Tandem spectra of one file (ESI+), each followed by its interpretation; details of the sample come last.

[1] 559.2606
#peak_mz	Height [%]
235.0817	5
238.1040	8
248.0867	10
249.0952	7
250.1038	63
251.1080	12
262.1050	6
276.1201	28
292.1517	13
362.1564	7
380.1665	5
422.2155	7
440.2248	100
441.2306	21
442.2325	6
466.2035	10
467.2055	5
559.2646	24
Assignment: Likely formula C33H35FN2O5 ([M+H]+, ion C33H36FN2O5+). Class: Pyrroles. Estimated probability 0.98. tR 253 s.
Peak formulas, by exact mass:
238.1040 C16H13FN+
248.0867 C17H11FN+
250.1038 C17H13FN+
276.1201 C19H15FN+
292.1517 C20H19FN+
467.2055 C31H28FO3+ (loss of C2H8N2O2)
559.2646 C33H36FN2O5+ precursor

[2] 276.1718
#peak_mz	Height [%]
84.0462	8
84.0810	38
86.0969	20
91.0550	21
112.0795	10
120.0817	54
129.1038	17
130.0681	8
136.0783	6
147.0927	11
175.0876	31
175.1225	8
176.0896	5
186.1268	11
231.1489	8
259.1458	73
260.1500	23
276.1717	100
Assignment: The ion is C15H22N3O2+. Class: Carboxylic acids and derivatives. Estimated probability 1.00. tR 57 s.
Peak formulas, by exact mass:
84.0810 C5H10N+
86.0969 C5H12N+
91.0550 C7H7+
120.0817 C8H10N+
147.0927 C9H11N2+
175.0876 C10H11N2O+
175.1225 C11H15N2+
231.1489 C14H19N2O+ (loss of CH3NO)
259.1458 C15H19N2O2+ (loss of NH3)
276.1717 C15H22N3O2+ precursor
Chance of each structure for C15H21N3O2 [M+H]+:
3-(4-aminobutyl)-6-benzylpiperazine-2,5-dione, NCCCCC1NC(=O)C(Cc2ccccc2)NC1=O: 0.41
something else: 0.59

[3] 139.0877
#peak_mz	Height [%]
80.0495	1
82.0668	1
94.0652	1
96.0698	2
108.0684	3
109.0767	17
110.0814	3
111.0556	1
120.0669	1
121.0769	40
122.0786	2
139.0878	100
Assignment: Likely formula C7H10N2O ([M+H]+, ion C7H11N2O+). Estimated probability 0.93. tR 67 s.
Peak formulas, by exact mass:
109.0767 C6H9N2+ (loss of CH2O)
121.0769 C7H9N2+ (loss of H2O)
139.0878 C7H11N2O+ precursor
Chance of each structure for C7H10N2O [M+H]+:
2-(3-methylpyrazin-2-yl)ethanol, Cc1nccnc1CCO: 0.30
2-(6-methylpyrazin-2-yl)ethanol, Cc1cncc(CCO)n1: 0.21
2-(5-methylpyrazin-2-yl)ethanol, Cc1cnc(CCO)cn1: 0.05
3-(2-methyl-1H-imidazol-5-yl)prop-2-en-1-ol, Cc1ncc(C=CCO)[nH]1: 0.03
something else: 0.41

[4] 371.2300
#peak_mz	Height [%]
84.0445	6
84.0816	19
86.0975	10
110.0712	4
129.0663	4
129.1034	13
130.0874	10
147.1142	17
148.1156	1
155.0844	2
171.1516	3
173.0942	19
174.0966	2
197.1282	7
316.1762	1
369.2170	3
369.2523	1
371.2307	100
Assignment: The ion is C17H31N4O5+. Class: Polypeptides. Estimated probability 1.00. tR 65 s.
Peak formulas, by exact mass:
84.0445 C4H6NO+
84.0816 C5H10N+
86.0975 C5H12N+
110.0712 C5H8N3+
129.0663 C5H9N2O2+
129.1034 C6H13N2O+
130.0874 C6H12NO2+
173.0942 C10H11N3+•
197.1282 C10H17N2O2+
371.2307 C17H31N4O5+ precursor
Chance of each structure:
Pyroglutamylisoleucyllysine, CCC(C)C(NC(=O)C1CCC(=O)N1)C(=O)NC(CCCCN)C(=O)O as [M+H]+: 0.21
PyroGlu-Leu-Lys, CC(C)CC(NC(=O)C1CCC(=O)N1)C(=O)NC(CCCCN)C(=O)O as [M+H]+: 0.07
glutamylisoleucyllysine, CCC(C)C(NC(=O)C(N)CCC(=O)O)C(=O)NC(CCCCN)C(=O)O as [M+H-H2O]+: 0.04
glutamylleucyllysine, CC(C)CC(NC(=O)C(N)CCC(=O)O)C(=O)NC(CCCCN)C(=O)O as [M+H-H2O]+: 0.04
something else: 0.64

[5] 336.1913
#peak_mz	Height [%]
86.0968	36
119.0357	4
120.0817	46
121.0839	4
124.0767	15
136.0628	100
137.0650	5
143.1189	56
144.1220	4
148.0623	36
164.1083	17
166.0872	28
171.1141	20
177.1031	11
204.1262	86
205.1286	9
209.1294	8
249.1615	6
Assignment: Likely formula C17H25N3O4 ([M+H]+, ion C17H26N3O4+). Estimated probability 0.97. tR 159 s.
Peak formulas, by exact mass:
86.0968 C5H12N+
120.0817 C8H10N+
124.0767 C7H10NO+
136.0628 C7H8N2O+•
143.1189 C7H15N2O+
164.1083 C10H14NO+
166.0872 C9H12NO2+
171.1141 C8H15N2O2+
177.1031 C10H13N2O+
204.1262 C12H16N2O+•
209.1294 C11H17N2O2+
249.1615 C14H21N2O2+ (loss of C3H5NO2)
Chance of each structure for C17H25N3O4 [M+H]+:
Gly-Leu-Phe, CC(C)CC(NC(=O)CN)C(=O)NC(Cc1ccccc1)C(=O)O: 0.09
Gly-Phe-Leu, CC(C)CC(NC(=O)C(Cc1ccccc1)NC(=O)CN)C(=O)O: 0.04
something else: 0.87

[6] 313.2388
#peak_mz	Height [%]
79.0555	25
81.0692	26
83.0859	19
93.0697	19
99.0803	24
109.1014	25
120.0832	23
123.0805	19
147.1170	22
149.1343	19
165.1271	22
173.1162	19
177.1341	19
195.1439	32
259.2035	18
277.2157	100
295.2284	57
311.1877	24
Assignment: The ion is C18H33O4+. Estimated probability 0.95. tR 195 s.
Peak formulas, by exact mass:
81.0692 C6H9+
83.0859 C6H11+
93.0697 C7H9+
99.0803 C6H11O+
109.1014 C8H13+
123.0805 C8H11O+
147.1170 C11H15+
165.1271 C11H17O+
277.2157 C18H29O2+ (loss of 2 H2O)
295.2284 C18H31O3+ (loss of H2O)

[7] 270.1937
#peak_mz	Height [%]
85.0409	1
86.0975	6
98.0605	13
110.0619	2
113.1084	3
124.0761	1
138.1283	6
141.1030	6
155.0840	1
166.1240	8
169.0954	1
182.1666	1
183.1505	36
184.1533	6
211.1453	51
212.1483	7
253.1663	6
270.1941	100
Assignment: Likely formula C12H23N5O2 ([M+H]+, ion C12H24N5O2+). Class: Carboxylic acids and derivatives. Estimated probability 0.97. tR 72 s.
Peak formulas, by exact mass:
86.0975 C5H12N+
98.0605 C5H8NO+
113.1084 C6H13N2+
138.1283 C9H16N+
141.1030 C7H13N2O+
166.1240 C10H16NO+
183.1505 C10H19N2O+ (loss of C2H5N3O)
211.1453 C11H19N2O2+ (loss of CH5N3)
253.1663 C12H21N4O2+ (loss of NH3)
270.1941 C12H24N5O2+ precursor
Chance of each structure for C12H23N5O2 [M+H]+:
cyclo(L-Leu-Arg), CC(C)CC1NC(=O)C(CCCNC(=N)N)NC1=O: 0.44
CCC(C)C1NC(=O)C(CCCNC(=N)N)NC1=O (in silico): 0.07
something else: 0.49

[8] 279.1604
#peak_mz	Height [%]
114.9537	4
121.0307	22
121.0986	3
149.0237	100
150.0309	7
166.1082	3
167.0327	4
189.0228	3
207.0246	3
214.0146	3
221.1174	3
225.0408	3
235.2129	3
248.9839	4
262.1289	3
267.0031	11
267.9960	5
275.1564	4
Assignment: Likely formula C16H22O4 ([M+H]+, ion C16H23O4+). Class: Benzene and substituted derivatives. Estimated probability 0.91. tR 319 s.
Peak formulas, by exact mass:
149.0237 C8H5O3+
Chance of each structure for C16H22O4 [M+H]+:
Octyl hydrogen phthalate, CCCCCCCCOC(=O)c1ccccc1C(=O)O: 0.09
Diisobutyl phthalate, CC(C)COC(=O)c1ccccc1C(=O)OCC(C)C: 0.06
Dibutyl phthalate, CCCCOC(=O)c1ccccc1C(=O)OCCCC: 0.04
something else: 0.81

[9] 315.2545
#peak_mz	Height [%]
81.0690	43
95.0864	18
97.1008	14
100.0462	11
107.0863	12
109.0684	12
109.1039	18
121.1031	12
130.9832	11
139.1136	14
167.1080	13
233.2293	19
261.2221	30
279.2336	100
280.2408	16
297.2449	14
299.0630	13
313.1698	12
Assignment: The ion is C18H35O4+. Estimated probability 0.98. tR 247 s.
Peak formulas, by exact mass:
95.0864 C7H11+
97.1008 C7H13+
107.0863 C8H11+
167.1080 C10H15O2+
261.2221 C18H29O+ (loss of 3 H2O)
279.2336 C18H31O2+ (loss of 2 H2O)
297.2449 C18H33O3+ (loss of H2O)

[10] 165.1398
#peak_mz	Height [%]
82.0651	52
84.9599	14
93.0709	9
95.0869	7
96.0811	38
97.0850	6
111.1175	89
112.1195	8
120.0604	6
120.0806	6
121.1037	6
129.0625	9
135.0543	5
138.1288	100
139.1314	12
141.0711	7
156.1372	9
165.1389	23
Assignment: Likely formula C10H16N2 ([M+H]+, ion C10H17N2+). Estimated probability 0.95. tR 208 s.
Peak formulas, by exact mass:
82.0651 C5H8N+ (loss of C5H9N)
93.0709 C7H9+ (loss of C3H8N2)
96.0811 C6H10N+ (loss of C4H7N)
111.1175 C8H15+ (loss of C2H2N2)
120.0806 C8H10N+ (loss of C2H7N)
138.1288 C9H16N+ (loss of HCN)
165.1389 C10H17N2+ precursor
Chance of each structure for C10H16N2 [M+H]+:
2,5-diisocyano-2,5-dimethylhexane, [C-]#[N+]C(C)(C)CCC(C)(C)[N+]#[C-]: 0.30
1,8-diisocyanooctane, [C-]#[N+]CCCCCCCC[N+]#[C-]: 0.15
2,2,5,5-tetramethylhexanedinitrile, CC(C)(C#N)CCC(C)(C)C#N: 0.11
2,5-diisocyano-2,4-dimethylhexane, [C-]#[N+]C(C)C(C)CC(C)(C)[N+]#[C-]: 0.05
something else: 0.39

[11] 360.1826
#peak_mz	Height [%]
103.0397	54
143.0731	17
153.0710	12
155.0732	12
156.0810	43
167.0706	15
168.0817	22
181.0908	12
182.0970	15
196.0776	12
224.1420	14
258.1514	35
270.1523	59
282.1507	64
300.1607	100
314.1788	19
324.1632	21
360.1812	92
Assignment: Likely formula C20H25NO5 ([M+H]+, ion C20H26NO5+). Estimated probability 0.94. tR 197 s.
Peak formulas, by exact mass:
103.0397 C4H7O3+
143.0731 C10H9N+•
153.0710 C12H9+
155.0732 C11H9N+•
156.0810 C11H10N+
167.0706 C9H11O3+
168.0817 C12H10N+
182.0970 C13H12N+
224.1420 C13H20O3+•
282.1507 C18H20NO2+ (loss of C2H6O3)
300.1607 C18H22NO3+ (loss of C2H4O2)
360.1812 C20H26NO5+ precursor

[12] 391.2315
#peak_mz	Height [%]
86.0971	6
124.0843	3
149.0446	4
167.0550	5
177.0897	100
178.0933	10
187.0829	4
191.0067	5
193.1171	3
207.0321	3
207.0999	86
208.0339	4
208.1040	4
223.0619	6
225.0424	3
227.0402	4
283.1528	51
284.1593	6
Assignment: Hexa(methoxymethyl)melamine, COCN(COC)c1nc(N(COC)COC)nc(N(COC)COC)n1; C15H30N6O6, [M+H]+. No standard was run. Estimated probability 0.93. tR 191 s.
Peak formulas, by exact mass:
86.0971 C5H12N+
167.0550 C5H11O6+
207.0999 C8H11N6O+
283.1528 C13H21N3O4+•
Chance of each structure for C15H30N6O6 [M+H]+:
Hexa(methoxymethyl)melamine, COCN(COC)c1nc(N(COC)COC)nc(N(COC)COC)n1: 0.93
something else: 0.07

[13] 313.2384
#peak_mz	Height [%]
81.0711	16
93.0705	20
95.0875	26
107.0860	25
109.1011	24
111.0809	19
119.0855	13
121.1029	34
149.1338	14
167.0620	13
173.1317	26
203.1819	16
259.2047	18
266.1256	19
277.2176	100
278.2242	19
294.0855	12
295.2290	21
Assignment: The ion is C18H33O4+. Estimated probability 0.99. tR 234 s.
Peak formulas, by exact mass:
81.0711 C6H9+
93.0705 C7H9+
107.0860 C8H11+
109.1011 C8H13+
111.0809 C7H11O+
119.0855 C9H11+
259.2047 C18H27O+ (loss of 3 H2O)
277.2176 C18H29O2+ (loss of 2 H2O)
278.2242 C18H30O2+•
295.2290 C18H31O3+ (loss of H2O)

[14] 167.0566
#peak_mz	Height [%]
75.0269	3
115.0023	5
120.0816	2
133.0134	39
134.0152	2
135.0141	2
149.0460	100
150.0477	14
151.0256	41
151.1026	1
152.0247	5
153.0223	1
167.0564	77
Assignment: The ion is C6H15OS2+. This ion alone may not settle the call. Estimated probability 0.90. tR 323 s.
Peak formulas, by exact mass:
133.0134 C5H9S2+ (loss of CH6O)
149.0460 C6H13S2+ (loss of H2O)
151.0256 C5H11OS2+ (loss of CH4)
167.0564 C6H15OS2+ precursor

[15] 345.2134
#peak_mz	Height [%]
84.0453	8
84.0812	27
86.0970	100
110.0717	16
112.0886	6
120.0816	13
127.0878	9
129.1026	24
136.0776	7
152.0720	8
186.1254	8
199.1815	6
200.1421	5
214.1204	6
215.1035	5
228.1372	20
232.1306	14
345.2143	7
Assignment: Likely formula C15H28N4O5 ([M+H]+, ion C15H29N4O5+). Estimated probability 0.98. tR 143 s.
Peak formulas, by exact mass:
84.0453 C4H6NO+
84.0812 C5H10N+
86.0970 C5H12N+
110.0717 C5H8N3+
120.0816 C8H10N+
127.0878 C6H11N2O+
129.1026 C6H13N2O+
199.1815 C11H23N2O+
215.1035 C9H15N2O4+
232.1306 C9H18N3O4+
345.2143 C15H29N4O5+ precursor

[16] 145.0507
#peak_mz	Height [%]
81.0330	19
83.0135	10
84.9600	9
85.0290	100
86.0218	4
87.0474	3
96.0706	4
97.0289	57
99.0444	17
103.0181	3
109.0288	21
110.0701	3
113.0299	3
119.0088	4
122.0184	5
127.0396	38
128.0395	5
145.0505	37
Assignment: The ion is C6H9O4+. Estimated probability 1.00. tR 115 s.
Peak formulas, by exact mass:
81.0330 C5H5O+ (loss of CH2O2 + H2O)
83.0135 C4H3O2+ (loss of C2H6O2)
85.0290 C4H5O2+ (loss of C2H4O2)
97.0289 C5H5O2+ (loss of CH4O2)
99.0444 C5H7O2+ (loss of CH2O2)
109.0288 C6H5O2+ (loss of 2 H2O)
127.0396 C6H7O3+ (loss of H2O)
145.0505 C6H9O4+ precursor

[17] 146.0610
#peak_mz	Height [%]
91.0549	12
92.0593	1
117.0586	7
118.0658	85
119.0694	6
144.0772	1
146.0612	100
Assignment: The ion is C9H8NO+. Estimated probability 1.00. tR 71 s.
Peak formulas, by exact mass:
91.0549 C7H7+ (loss of C2HNO)
118.0658 C8H8N+ (loss of CO)
146.0612 C9H8NO+ precursor

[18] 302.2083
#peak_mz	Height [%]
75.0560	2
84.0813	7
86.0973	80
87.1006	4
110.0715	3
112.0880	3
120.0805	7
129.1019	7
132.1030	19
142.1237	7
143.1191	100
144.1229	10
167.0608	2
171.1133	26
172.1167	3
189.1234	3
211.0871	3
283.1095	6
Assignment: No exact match. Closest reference: Gly-Ile, CCC(C)C(NC(=O)CN)C(=O)O ([M+H]+ 189.1234), shifted by +113.0841 (+C6H11NO). Ion C14H28N3O4+, neutral C14H27N3O4. Treat the relationship as a lead only. tR 153 s.
Peak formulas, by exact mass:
75.0560 C2H7N2O+
84.0813 C5H10N+
86.0973 C5H12N+
110.0715 C5H8N3+
120.0805 C8H10N+
129.1019 C6H13N2O+
132.1030 C6H14NO2+
142.1237 C8H16NO+
143.1191 C7H15N2O+
171.1133 C8H15N2O2+
189.1234 C8H17N2O3+

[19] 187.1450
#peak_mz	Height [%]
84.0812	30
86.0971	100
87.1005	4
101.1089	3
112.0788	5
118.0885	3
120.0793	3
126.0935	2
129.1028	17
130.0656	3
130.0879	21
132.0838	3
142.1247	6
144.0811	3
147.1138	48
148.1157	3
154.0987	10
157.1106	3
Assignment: The ion is C9H19N2O2+. Estimated probability 0.97. tR 32 s.
Peak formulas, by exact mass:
84.0812 C5H10N+
86.0971 C5H12N+
129.1028 C6H13N2O+ (loss of C3H6O)
147.1138 C6H15N2O2+ (loss of C3H4)

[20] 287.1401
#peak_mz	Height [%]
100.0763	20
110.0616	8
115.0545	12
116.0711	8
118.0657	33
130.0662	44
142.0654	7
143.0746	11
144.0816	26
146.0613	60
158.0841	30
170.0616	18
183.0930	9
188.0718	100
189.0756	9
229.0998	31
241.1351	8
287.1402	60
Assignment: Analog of Trp-C5:0 (CCCCC(=O)NC(Cc1c[nH]c2ccccc12)C(=O)O); mass difference -2.0157, -H2. That gives C16H18N2O3 ([M+H]+). The link is tentative. tR 185 s.
Peak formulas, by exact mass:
115.0545 C9H7+
118.0657 C8H8N+
130.0662 C9H8N+
142.0654 C10H8N+
144.0816 C10H10N+
146.0613 C9H8NO+
158.0841 C10H10N2+•
188.0718 C11H10NO2+ (loss of C5H9NO)
241.1351 C15H17N2O+ (loss of CH2O2)
287.1402 C16H19N2O3+ precursor

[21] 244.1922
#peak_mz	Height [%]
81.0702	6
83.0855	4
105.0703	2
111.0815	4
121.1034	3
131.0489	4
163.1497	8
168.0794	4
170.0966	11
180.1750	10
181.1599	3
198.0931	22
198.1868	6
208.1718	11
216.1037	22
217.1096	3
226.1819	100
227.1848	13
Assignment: Likely formula C13H25NO3 ([M+H]+, ion C13H26NO3+). Estimated probability 0.93. tR 192 s.
Peak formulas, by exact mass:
81.0702 C6H9+
83.0855 C6H11+
111.0815 C7H11O+
180.1750 C12H22N+ (loss of CH2O2 + H2O)
198.1868 C12H24NO+ (loss of CH2O2)
226.1819 C13H24NO2+ (loss of H2O)

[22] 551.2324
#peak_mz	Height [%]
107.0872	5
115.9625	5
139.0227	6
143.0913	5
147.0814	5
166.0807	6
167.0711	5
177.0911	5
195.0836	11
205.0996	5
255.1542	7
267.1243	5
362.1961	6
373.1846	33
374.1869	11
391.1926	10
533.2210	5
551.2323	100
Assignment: Best formula C27H28F2N8O3 as [M+H]+; not identified further. tR 202 s.
Peak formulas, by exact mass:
107.0872 C5H12FO+
139.0227 C7H3F2N+•
167.0711 C9H11O3+
177.0911 C11H13O2+
195.0836 C8H13F2O3+
205.0996 C8H14FN2O3+
255.1542 C18H20F+
533.2210 C27H27F2N8O2+ (loss of H2O)
551.2323 C27H29F2N8O3+ precursor

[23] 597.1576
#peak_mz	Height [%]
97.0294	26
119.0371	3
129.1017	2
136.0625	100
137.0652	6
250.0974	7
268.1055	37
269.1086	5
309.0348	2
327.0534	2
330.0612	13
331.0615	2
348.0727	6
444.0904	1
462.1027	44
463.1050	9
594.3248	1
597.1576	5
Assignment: Likely formula C20H25N10O10P ([M+H]+, ion C20H26N10O10P+). Class: Purine nucleotides. Estimated probability 0.99. tR 60 s.
Peak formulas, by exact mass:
97.0294 C5H5O2+
136.0625 C5H6N5+
597.1576 C20H26N10O10P+ precursor
Chance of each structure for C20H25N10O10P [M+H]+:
Nc1ncnc2c1ncn2C1OC(COP(=O)(O)OC2C(CO)OC(n3cnc4c(N)ncnc43)C2O)C(O)C1O: 0.46
Nc1ncnc2c1ncn2C1OC(COP(=O)(O)OC2C(O)C(CO)OC2n2cnc3c(N)ncnc32)C(O)C1O: 0.18
Nc1ncnc2c1ncn2C1OC(COP(=O)(O)OCC2OC(n3cnc4c(N)ncnc43)C(O)C2O)C(O)C1O: 0.03
Nc1ncnc2c1ncn2C1OC(CO)C(OP(=O)(O)OC2C(CO)OC(n3cnc4c(N)ncnc43)C2O)C1O: 0.03
something else: 0.30

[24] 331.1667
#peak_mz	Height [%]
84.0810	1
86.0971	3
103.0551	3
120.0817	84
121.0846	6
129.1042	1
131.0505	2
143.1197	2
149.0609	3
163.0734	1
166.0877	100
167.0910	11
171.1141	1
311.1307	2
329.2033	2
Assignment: [2M+H]+, C9H11NO2, NC(Cc1ccccc1)C(=O)O, Phenylalanine [level 2]. tR 40 s.
Peak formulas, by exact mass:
103.0551 C8H7+
120.0817 C8H10N+ phenylalanine immonium
149.0609 C9H9O2+

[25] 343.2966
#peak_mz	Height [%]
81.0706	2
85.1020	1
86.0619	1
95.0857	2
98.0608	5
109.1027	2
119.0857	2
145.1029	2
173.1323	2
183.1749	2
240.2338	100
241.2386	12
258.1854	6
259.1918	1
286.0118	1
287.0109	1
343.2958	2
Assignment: The ion is C19H39N2O3+. Class: Carboxylic acids and derivatives. Estimated probability 0.94. tR 215 s.
Peak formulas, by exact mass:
98.0608 C5H8NO+
240.2338 C15H30NO+
343.2958 C19H39N2O3+ precursor

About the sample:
Organism: Eggerthella lenta
MS platform: maXis
Preparation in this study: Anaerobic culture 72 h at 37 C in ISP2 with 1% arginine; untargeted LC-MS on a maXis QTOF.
Sample metadata: strain: DSM2243DSMZ; medium: ISP2 with 1% arginine; method: maXis; setting: anaerobic, 37 C; time: 72 h
Project: UCSF E lenta cultures of 30 isolates
